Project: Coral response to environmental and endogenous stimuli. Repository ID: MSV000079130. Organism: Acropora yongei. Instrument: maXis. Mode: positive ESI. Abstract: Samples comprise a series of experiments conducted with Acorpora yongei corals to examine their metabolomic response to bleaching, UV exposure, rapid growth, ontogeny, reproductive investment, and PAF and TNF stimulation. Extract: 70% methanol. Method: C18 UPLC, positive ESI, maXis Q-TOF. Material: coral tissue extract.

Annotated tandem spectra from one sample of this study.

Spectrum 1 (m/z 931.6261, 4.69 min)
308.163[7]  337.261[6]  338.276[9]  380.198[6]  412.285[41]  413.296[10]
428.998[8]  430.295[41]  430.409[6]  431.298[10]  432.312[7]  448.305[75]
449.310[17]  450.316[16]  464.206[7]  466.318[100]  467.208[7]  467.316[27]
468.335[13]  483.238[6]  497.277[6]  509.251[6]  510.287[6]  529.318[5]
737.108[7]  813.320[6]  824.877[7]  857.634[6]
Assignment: The ion is C52H87N2O12+. Class: Steroids and steroid derivatives.
Annotated peaks: 308.163 = C20H22NO2+; 412.285 = C26H38NO3+; 413.296 = C29H37N2+; 430.295 = C26H40NO4+; 430.409 = C29H52NO+; 432.312 = C26H42NO4+; 448.305 = C26H42NO5+; 466.318 = C26H44NO6+; 468.335 = C26H46NO6+

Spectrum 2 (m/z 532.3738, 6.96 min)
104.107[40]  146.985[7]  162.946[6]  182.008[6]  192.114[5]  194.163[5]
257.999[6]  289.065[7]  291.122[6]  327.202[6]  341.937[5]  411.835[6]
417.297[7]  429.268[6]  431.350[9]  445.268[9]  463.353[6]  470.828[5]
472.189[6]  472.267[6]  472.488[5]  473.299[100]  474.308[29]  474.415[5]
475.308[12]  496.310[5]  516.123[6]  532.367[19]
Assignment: C26H56NNaO6P+; most likely C26H56NO6P as [M+Na]+. No structure assigned. Class: Glycerophospholipids.
Annotated peaks: 104.107 = C5H14NO+; 146.985 = C4H4O4P+; 445.268 = C21H43NaO6P+ (loss of C5H13N); 463.353 = C25H52O5P+ (loss of CH4NNaO); 473.299 = C23H47NaO6P+ (loss of C3H9N)

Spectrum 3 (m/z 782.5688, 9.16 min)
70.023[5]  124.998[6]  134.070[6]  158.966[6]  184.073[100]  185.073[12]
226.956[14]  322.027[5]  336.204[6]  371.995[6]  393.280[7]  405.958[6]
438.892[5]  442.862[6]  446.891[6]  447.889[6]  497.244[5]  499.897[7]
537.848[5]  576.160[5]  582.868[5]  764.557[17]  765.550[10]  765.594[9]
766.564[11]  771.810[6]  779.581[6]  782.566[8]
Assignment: C44H81NO8P+; most likely C44H80NO8P as [M+H]+. No structure assigned. Class: Glycerophospholipids.
Annotated peaks: 184.073 = C5H15NO4P+; 764.557 = C44H79NO7P+ (loss of H2O); 765.550 = C44H78O8P+ (loss of NH3); 782.566 = C44H81NO8P+ (precursor)

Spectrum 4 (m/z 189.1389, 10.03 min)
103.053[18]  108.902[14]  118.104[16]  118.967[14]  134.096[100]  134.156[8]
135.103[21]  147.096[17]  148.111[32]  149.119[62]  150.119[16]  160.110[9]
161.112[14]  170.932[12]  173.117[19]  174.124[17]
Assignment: The ion is C12H17N2+.
Annotated peaks: 103.053 = C8H7+ (loss of C4H10N2); 134.096 = C9H12N+ (loss of C3H5N); 148.111 = C10H14N+ (loss of C2H3N); 160.110 = C11H14N+ (loss of CH3N)
